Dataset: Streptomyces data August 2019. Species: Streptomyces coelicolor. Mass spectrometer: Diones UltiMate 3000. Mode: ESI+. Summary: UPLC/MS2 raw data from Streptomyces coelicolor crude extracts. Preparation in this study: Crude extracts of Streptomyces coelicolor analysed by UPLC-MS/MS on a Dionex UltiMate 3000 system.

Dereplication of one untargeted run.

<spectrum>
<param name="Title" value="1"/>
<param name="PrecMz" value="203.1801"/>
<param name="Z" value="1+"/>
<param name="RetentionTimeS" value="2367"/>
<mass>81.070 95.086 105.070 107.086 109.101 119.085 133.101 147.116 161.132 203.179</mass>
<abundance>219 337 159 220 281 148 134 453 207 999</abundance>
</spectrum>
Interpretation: Composition C15H23+; not identified further. Estimated probability 1.00.
Peak assignments: 81.070 = C6H9+; 95.086 = C7H11+; 105.070 = C8H9+ loss of C7H14; 107.086 = C8H11+ loss of C7H12; 109.101 = C8H13+ loss of C7H10; 119.085 = C9H11+ loss of C6H12; 133.101 = C10H13+ loss of C5H10; 147.116 = C11H15+ loss of C4H8; 161.132 = C12H17+ loss of C3H6; 203.179 = C15H23+ precursor

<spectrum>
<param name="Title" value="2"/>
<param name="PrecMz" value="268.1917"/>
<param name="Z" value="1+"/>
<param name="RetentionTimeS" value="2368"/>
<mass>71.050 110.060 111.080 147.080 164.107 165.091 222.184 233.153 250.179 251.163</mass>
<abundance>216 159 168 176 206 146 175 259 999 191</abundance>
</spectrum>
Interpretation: Ion C15H26NO3+, likely [M+H]+ of C15H25NO3; structure open. Estimated probability 0.82.
Peak assignments: 71.050 = C4H7O+; 110.060 = C6H8NO+; 111.080 = C7H11O+; 147.080 = C10H11O+; 164.107 = C10H14NO+; 165.091 = C10H13O2+; 222.184 = C14H24NO+ loss of CH2O2; 233.153 = C15H21O2+ loss of H2O + NH3; 250.179 = C15H24NO2+ loss of H2O; 251.163 = C15H23O3+ loss of NH3

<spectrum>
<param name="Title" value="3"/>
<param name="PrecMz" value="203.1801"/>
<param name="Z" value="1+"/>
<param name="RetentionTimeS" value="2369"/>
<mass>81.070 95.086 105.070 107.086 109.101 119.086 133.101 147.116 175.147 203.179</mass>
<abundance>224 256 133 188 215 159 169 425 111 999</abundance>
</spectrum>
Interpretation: Composition C15H23+; not identified further. Estimated probability 1.00.
Peak assignments: 81.070 = C6H9+; 95.086 = C7H11+; 105.070 = C8H9+ loss of C7H14; 107.086 = C8H11+ loss of C7H12; 109.101 = C8H13+ loss of C7H10; 119.086 = C9H11+ loss of C6H12; 133.101 = C10H13+ loss of C5H10; 147.116 = C11H15+ loss of C4H8; 175.147 = C13H19+ loss of C2H4; 203.179 = C15H23+ precursor

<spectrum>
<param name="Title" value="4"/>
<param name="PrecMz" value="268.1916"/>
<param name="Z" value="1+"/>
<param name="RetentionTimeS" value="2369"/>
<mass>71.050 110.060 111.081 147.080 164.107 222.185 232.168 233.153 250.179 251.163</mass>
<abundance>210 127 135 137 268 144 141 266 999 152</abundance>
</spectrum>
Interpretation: Ion C15H26NO3+, likely [M+H]+ of C15H25NO3; structure open. Estimated probability 0.82.
Peak assignments: 71.050 = C4H7O+; 110.060 = C6H8NO+; 111.081 = C7H11O+; 147.080 = C10H11O+; 164.107 = C10H14NO+; 222.185 = C14H24NO+ loss of CH2O2; 232.168 = C15H22NO+ loss of 2 H2O; 233.153 = C15H21O2+ loss of H2O + NH3; 250.179 = C15H24NO2+ loss of H2O; 251.163 = C15H23O3+ loss of NH3

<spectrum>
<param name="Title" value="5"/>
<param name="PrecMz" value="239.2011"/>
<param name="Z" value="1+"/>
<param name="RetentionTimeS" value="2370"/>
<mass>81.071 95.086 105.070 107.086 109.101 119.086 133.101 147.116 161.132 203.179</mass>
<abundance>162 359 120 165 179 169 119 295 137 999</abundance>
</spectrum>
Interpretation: Ion C15H27O2+, likely [M+H]+ of C15H26O2; structure open. Likely class: Prenol lipids. Estimated probability 0.94.
Peak assignments: 81.071 = C6H9+; 95.086 = C7H11+; 105.070 = C8H9+; 107.086 = C8H11+; 109.101 = C8H13+; 119.086 = C9H11+; 161.132 = C12H17+ loss of C3H10O2; 203.179 = C15H23+ loss of 2 H2O

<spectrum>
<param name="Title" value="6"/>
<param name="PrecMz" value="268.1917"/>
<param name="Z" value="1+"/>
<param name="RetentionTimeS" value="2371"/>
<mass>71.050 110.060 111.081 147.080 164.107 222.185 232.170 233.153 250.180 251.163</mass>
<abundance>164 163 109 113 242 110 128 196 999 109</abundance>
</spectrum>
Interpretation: Ion C15H26NO3+, likely [M+H]+ of C15H25NO3; structure open. Estimated probability 0.81.
Peak assignments: 71.050 = C4H7O+; 110.060 = C6H8NO+; 111.081 = C7H11O+; 147.080 = C10H11O+; 164.107 = C10H14NO+; 222.185 = C14H24NO+ loss of CH2O2; 232.170 = C15H22NO+ loss of 2 H2O; 233.153 = C15H21O2+ loss of H2O + NH3; 250.180 = C15H24NO2+ loss of H2O; 251.163 = C15H23O3+ loss of NH3

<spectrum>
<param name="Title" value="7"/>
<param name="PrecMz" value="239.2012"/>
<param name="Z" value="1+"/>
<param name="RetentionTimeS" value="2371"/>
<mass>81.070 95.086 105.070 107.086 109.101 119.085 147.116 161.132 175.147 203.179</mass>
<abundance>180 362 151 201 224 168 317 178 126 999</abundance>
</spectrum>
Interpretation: Ion C15H27O2+, likely [M+H]+ of C15H26O2; structure open. Estimated probability 0.98.
Peak assignments: 81.070 = C6H9+; 95.086 = C7H11+; 105.070 = C8H9+; 107.086 = C8H11+; 109.101 = C8H13+; 119.085 = C9H11+; 161.132 = C12H17+ loss of C3H10O2; 175.147 = C13H19+ loss of C2H8O2; 203.179 = C15H23+ loss of 2 H2O

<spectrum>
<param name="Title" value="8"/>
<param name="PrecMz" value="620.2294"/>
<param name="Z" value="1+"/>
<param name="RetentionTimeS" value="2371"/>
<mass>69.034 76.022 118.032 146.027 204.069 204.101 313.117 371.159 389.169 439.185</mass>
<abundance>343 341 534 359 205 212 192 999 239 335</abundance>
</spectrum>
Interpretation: Unknown.

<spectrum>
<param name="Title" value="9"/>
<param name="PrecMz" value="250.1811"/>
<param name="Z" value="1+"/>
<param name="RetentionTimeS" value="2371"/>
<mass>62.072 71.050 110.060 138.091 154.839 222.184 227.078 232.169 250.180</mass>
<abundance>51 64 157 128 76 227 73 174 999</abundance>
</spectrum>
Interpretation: Composition C15H24NO2+; not identified further. Estimated probability 1.00.
Peak assignments: 71.050 = C4H7O+; 110.060 = C6H8NO+; 138.091 = C8H12NO+; 222.184 = C14H24NO+ loss of CO; 232.169 = C15H22NO+ loss of H2O; 250.180 = C15H24NO2+ precursor

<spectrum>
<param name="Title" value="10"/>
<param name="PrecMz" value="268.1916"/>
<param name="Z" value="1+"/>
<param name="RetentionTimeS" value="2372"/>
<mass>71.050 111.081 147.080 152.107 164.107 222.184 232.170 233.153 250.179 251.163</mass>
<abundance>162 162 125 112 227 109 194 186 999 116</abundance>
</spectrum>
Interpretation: Ion C15H26NO3+, likely [M+H]+ of C15H25NO3; structure open. Estimated probability 0.82.
Peak assignments: 71.050 = C4H7O+; 111.081 = C7H11O+; 147.080 = C10H11O+; 152.107 = C9H14NO+; 164.107 = C10H14NO+; 222.184 = C14H24NO+ loss of CH2O2; 232.170 = C15H22NO+ loss of 2 H2O; 233.153 = C15H21O2+ loss of H2O + NH3; 250.179 = C15H24NO2+ loss of H2O; 251.163 = C15H23O3+ loss of NH3

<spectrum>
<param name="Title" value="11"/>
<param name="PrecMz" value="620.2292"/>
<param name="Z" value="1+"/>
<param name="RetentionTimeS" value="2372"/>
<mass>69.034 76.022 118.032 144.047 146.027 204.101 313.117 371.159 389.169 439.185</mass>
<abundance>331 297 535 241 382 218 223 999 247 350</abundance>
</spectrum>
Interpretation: No annotation.

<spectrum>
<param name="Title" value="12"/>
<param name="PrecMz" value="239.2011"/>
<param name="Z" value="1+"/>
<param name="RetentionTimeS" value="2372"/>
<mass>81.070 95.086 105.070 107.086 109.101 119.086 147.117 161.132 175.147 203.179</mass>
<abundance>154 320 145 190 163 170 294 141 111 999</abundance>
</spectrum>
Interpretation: Ion C15H27O2+, likely [M+H]+ of C15H26O2; structure open. Estimated probability 0.97.
Peak assignments: 81.070 = C6H9+; 95.086 = C7H11+; 105.070 = C8H9+; 107.086 = C8H11+; 109.101 = C8H13+; 119.086 = C9H11+; 161.132 = C12H17+ loss of C3H10O2; 175.147 = C13H19+ loss of C2H8O2; 203.179 = C15H23+ loss of 2 H2O

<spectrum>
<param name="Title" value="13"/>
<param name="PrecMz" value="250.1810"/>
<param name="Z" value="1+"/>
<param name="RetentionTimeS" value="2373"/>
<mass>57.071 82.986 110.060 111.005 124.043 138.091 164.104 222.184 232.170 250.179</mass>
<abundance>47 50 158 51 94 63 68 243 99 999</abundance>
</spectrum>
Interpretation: Composition C15H24NO2+; not identified further. Estimated probability 1.00.
Peak assignments: 57.071 = C4H9+; 110.060 = C6H8NO+; 138.091 = C8H12NO+; 222.184 = C14H24NO+ loss of CO; 232.170 = C15H22NO+ loss of H2O; 250.179 = C15H24NO2+ precursor

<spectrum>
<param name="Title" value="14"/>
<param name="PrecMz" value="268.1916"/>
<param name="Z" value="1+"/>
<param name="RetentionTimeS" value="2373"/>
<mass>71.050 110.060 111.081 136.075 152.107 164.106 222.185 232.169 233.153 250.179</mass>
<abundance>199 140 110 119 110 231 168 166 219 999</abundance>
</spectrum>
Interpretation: Ion C15H26NO3+, likely [M+H]+ of C15H25NO3; structure open. Estimated probability 0.81.
Peak assignments: 71.050 = C4H7O+; 110.060 = C6H8NO+; 111.081 = C7H11O+; 136.075 = C8H10NO+; 152.107 = C9H14NO+; 164.106 = C10H14NO+; 222.185 = C14H24NO+ loss of CH2O2; 232.169 = C15H22NO+ loss of 2 H2O; 233.153 = C15H21O2+ loss of H2O + NH3; 250.179 = C15H24NO2+ loss of H2O

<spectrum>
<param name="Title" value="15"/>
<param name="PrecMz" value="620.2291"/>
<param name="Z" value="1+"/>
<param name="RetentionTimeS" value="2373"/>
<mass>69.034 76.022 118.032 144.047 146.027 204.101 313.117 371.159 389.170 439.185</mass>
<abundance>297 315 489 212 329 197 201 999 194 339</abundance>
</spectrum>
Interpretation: No confident match or formula.

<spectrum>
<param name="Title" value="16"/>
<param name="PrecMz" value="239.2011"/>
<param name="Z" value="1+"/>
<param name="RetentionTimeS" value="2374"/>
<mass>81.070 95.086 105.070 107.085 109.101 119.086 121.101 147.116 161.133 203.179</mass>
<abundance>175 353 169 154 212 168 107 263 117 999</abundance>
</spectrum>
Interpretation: Ion C15H27O2+, likely [M+H]+ of C15H26O2; structure open. Likely class: Prenol lipids. Estimated probability 0.94.
Peak assignments: 81.070 = C6H9+; 95.086 = C7H11+; 105.070 = C8H9+; 107.085 = C8H11+; 109.101 = C8H13+; 119.086 = C9H11+; 121.101 = C9H13+; 161.133 = C12H17+ loss of C3H10O2; 203.179 = C15H23+ loss of 2 H2O

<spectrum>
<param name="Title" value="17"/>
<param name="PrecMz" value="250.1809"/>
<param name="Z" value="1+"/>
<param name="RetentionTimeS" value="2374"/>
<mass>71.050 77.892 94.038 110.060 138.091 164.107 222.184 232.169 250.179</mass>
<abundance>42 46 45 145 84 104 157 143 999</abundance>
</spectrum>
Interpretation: Composition C15H24NO2+; not identified further. Estimated probability 1.00.
Peak assignments: 71.050 = C4H7O+; 110.060 = C6H8NO+; 138.091 = C8H12NO+; 164.107 = C10H14NO+ loss of C5H10O; 222.184 = C14H24NO+ loss of CO; 232.169 = C15H22NO+ loss of H2O; 250.179 = C15H24NO2+ precursor

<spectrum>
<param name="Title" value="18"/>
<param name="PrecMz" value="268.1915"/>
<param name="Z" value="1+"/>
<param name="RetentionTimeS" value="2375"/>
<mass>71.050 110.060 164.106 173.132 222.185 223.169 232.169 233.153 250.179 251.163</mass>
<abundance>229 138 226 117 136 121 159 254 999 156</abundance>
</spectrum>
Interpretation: Ion C15H26NO3+, likely [M+H]+ of C15H25NO3; structure open. Estimated probability 0.81.
Peak assignments: 71.050 = C4H7O+; 110.060 = C6H8NO+; 164.106 = C10H14NO+; 173.132 = C13H17+ loss of C2H9NO3; 222.185 = C14H24NO+ loss of CH2O2; 223.169 = C14H23O2+ loss of CH3NO; 232.169 = C15H22NO+ loss of 2 H2O; 233.153 = C15H21O2+ loss of H2O + NH3; 250.179 = C15H24NO2+ loss of H2O; 251.163 = C15H23O3+ loss of NH3

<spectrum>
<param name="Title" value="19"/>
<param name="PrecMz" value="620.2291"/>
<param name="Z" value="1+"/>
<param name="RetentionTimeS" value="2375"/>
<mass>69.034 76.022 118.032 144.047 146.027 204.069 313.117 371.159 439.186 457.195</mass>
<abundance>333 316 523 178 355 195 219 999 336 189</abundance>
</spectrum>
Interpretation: No annotation.

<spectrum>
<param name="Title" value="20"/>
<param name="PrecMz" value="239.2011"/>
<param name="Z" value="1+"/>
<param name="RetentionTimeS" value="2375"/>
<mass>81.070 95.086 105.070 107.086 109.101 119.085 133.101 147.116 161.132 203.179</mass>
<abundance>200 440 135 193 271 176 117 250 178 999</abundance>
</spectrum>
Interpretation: Ion C15H27O2+, likely [M+H]+ of C15H26O2; structure open. Likely class: Prenol lipids. Estimated probability 0.94.
Peak assignments: 81.070 = C6H9+; 95.086 = C7H11+; 105.070 = C8H9+; 107.086 = C8H11+; 109.101 = C8H13+; 119.085 = C9H11+; 161.132 = C12H17+ loss of C3H10O2; 203.179 = C15H23+ loss of 2 H2O

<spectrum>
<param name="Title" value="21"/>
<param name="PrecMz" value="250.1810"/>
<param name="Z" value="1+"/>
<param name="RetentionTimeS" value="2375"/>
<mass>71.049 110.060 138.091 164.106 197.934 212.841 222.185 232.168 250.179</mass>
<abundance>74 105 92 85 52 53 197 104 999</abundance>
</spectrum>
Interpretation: Composition C15H24NO2+; not identified further. Estimated probability 1.00.
Peak assignments: 71.049 = C4H7O+; 110.060 = C6H8NO+; 138.091 = C8H12NO+; 164.106 = C10H14NO+ loss of C5H10O; 222.185 = C14H24NO+ loss of CO; 232.168 = C15H22NO+ loss of H2O; 250.179 = C15H24NO2+ precursor

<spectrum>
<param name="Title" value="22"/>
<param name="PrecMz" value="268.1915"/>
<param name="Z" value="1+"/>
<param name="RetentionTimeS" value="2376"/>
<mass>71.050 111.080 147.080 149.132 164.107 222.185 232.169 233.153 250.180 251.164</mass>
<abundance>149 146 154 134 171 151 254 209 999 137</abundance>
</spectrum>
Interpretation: Ion C15H26NO3+, likely [M+H]+ of C15H25NO3; structure open. Estimated probability 0.81.
Peak assignments: 71.050 = C4H7O+; 111.080 = C7H11O+; 147.080 = C10H11O+; 149.132 = C11H17+; 164.107 = C10H14NO+; 222.185 = C14H24NO+ loss of CH2O2; 232.169 = C15H22NO+ loss of 2 H2O; 233.153 = C15H21O2+ loss of H2O + NH3; 250.180 = C15H24NO2+ loss of H2O; 251.164 = C15H23O3+ loss of NH3

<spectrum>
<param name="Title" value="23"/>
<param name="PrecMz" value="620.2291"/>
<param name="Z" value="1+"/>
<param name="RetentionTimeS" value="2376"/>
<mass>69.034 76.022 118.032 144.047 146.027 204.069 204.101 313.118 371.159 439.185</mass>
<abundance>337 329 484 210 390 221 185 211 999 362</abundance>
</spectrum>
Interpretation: No annotation.

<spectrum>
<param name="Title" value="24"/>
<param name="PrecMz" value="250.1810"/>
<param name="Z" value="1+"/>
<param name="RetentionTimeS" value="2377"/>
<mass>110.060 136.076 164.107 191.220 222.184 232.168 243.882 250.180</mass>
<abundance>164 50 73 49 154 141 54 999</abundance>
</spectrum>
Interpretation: Composition C15H24NO2+; not identified further. Estimated probability 1.00.
Peak assignments: 110.060 = C6H8NO+; 136.076 = C8H10NO+; 164.107 = C10H14NO+ loss of C5H10O; 222.184 = C14H24NO+ loss of CO; 232.168 = C15H22NO+ loss of H2O; 250.180 = C15H24NO2+ precursor

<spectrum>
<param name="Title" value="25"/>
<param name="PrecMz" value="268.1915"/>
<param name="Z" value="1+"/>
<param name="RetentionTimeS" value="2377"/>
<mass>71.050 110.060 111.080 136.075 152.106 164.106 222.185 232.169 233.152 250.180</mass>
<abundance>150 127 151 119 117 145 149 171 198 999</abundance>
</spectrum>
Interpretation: Ion C15H26NO3+, likely [M+H]+ of C15H25NO3; structure open. Estimated probability 0.84.
Peak assignments: 71.050 = C4H7O+; 110.060 = C6H8NO+; 111.080 = C7H11O+; 136.075 = C8H10NO+; 152.106 = C9H14NO+; 164.106 = C10H14NO+; 222.185 = C14H24NO+ loss of CH2O2; 232.169 = C15H22NO+ loss of 2 H2O; 233.152 = C15H21O2+ loss of H2O + NH3; 250.180 = C15H24NO2+ loss of H2O

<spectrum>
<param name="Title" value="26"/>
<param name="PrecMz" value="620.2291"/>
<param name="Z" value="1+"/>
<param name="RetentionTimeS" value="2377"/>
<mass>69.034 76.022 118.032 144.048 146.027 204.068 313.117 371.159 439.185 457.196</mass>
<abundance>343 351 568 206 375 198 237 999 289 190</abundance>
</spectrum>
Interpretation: No confident match or formula.

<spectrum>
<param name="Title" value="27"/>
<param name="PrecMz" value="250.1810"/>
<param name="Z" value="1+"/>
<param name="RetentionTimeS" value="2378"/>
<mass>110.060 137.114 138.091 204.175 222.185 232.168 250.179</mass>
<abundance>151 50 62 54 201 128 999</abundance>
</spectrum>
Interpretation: Composition C15H24NO2+; not identified further. Estimated probability 1.00.
Peak assignments: 110.060 = C6H8NO+; 138.091 = C8H12NO+; 204.175 = C14H22N+ loss of CH2O2; 222.185 = C14H24NO+ loss of CO; 232.168 = C15H22NO+ loss of H2O; 250.179 = C15H24NO2+ precursor

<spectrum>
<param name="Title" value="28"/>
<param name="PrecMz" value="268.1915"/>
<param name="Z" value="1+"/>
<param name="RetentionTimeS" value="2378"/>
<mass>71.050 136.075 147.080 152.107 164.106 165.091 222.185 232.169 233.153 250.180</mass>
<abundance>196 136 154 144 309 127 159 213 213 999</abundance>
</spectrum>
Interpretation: Ion C15H26NO3+, likely [M+H]+ of C15H25NO3; structure open. Estimated probability 0.81.
Peak assignments: 71.050 = C4H7O+; 136.075 = C8H10NO+; 147.080 = C10H11O+; 152.107 = C9H14NO+; 164.106 = C10H14NO+; 165.091 = C10H13O2+; 222.185 = C14H24NO+ loss of CH2O2; 232.169 = C15H22NO+ loss of 2 H2O; 233.153 = C15H21O2+ loss of H2O + NH3; 250.180 = C15H24NO2+ loss of H2O

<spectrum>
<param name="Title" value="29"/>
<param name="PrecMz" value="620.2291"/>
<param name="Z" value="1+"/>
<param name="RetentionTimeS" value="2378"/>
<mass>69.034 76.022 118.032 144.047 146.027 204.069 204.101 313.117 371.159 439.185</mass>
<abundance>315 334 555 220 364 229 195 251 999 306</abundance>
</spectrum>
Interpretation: Unknown.

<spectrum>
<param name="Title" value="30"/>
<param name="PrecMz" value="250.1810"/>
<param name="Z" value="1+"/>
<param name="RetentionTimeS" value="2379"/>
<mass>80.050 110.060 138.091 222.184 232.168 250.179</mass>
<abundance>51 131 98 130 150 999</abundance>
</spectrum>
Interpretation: Composition C15H24NO2+; not identified further. Estimated probability 1.00.
Peak assignments: 80.050 = C5H6N+; 110.060 = C6H8NO+; 138.091 = C8H12NO+; 222.184 = C14H24NO+ loss of CO; 232.168 = C15H22NO+ loss of H2O; 250.179 = C15H24NO2+ precursor

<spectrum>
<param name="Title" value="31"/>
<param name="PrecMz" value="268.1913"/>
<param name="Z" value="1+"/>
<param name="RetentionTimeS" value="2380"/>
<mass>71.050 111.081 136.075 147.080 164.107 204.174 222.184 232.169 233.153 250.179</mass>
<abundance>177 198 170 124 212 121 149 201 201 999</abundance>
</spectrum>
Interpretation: Ion C15H26NO3+, likely [M+H]+ of C15H25NO3; structure open. Estimated probability 0.81.
Peak assignments: 71.050 = C4H7O+; 111.081 = C7H11O+; 136.075 = C8H10NO+; 147.080 = C10H11O+; 164.107 = C10H14NO+; 204.174 = C14H22N+ loss of CH2O2 + H2O; 222.184 = C14H24NO+ loss of CH2O2; 232.169 = C15H22NO+ loss of 2 H2O; 233.153 = C15H21O2+ loss of H2O + NH3; 250.179 = C15H24NO2+ loss of H2O

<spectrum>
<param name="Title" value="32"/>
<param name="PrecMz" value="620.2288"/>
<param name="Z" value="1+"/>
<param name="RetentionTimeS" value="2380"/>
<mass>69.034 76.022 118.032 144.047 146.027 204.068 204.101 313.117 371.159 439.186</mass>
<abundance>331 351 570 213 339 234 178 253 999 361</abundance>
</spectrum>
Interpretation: Unknown.

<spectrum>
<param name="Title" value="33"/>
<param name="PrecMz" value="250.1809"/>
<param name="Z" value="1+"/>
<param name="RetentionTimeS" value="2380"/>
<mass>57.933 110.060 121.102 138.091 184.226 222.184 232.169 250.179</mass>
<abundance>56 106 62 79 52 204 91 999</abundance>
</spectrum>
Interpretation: Composition C15H24NO2+; not identified further. Estimated probability 1.00.
Peak assignments: 110.060 = C6H8NO+; 121.102 = C9H13+; 138.091 = C8H12NO+; 222.184 = C14H24NO+ loss of CO; 232.169 = C15H22NO+ loss of H2O; 250.179 = C15H24NO2+ precursor

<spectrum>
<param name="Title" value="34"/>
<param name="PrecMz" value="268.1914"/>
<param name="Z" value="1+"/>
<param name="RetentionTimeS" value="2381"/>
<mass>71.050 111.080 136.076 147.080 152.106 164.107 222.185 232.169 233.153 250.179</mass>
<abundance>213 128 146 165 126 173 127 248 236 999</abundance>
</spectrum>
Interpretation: Ion C15H26NO3+, likely [M+H]+ of C15H25NO3; structure open. Estimated probability 0.81.
Peak assignments: 71.050 = C4H7O+; 111.080 = C7H11O+; 136.076 = C8H10NO+; 147.080 = C10H11O+; 152.106 = C9H14NO+; 164.107 = C10H14NO+; 222.185 = C14H24NO+ loss of CH2O2; 232.169 = C15H22NO+ loss of 2 H2O; 233.153 = C15H21O2+ loss of H2O + NH3; 250.179 = C15H24NO2+ loss of H2O

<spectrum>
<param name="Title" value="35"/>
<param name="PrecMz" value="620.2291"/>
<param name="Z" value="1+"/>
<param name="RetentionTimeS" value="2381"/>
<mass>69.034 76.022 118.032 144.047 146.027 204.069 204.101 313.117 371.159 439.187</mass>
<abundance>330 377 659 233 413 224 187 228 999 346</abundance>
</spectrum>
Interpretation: Not annotated.

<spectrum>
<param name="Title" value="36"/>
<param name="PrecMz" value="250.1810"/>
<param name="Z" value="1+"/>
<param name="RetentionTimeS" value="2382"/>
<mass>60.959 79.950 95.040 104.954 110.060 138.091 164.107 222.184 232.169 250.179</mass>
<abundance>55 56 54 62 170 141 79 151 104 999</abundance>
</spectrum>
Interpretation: Composition C15H24NO2+; not identified further. Estimated probability 1.00.
Peak assignments: 110.060 = C6H8NO+; 138.091 = C8H12NO+; 164.107 = C10H14NO+ loss of C5H10O; 222.184 = C14H24NO+ loss of CO; 232.169 = C15H22NO+ loss of H2O; 250.179 = C15H24NO2+ precursor

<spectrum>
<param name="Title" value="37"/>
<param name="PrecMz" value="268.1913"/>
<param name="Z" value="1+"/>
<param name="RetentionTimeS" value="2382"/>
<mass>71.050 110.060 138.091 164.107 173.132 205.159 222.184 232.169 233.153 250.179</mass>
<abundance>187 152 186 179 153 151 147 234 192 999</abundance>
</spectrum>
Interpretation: Ion C15H26NO3+, likely [M+H]+ of C15H25NO3; structure open. Estimated probability 0.81.
Peak assignments: 71.050 = C4H7O+; 110.060 = C6H8NO+; 138.091 = C8H12NO+; 164.107 = C10H14NO+; 173.132 = C13H17+ loss of C2H9NO3; 205.159 = C14H21O+ loss of CH5NO2; 222.184 = C14H24NO+ loss of CH2O2; 232.169 = C15H22NO+ loss of 2 H2O; 233.153 = C15H21O2+ loss of H2O + NH3; 250.179 = C15H24NO2+ loss of H2O

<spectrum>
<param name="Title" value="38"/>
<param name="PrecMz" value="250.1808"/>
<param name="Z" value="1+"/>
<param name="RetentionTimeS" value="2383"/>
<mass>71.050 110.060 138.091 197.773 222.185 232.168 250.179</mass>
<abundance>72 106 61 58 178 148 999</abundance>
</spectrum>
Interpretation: Composition C15H24NO2+; not identified further. Estimated probability 1.00.
Peak assignments: 71.050 = C4H7O+; 110.060 = C6H8NO+; 138.091 = C8H12NO+; 222.185 = C14H24NO+ loss of CO; 232.168 = C15H22NO+ loss of H2O; 250.179 = C15H24NO2+ precursor
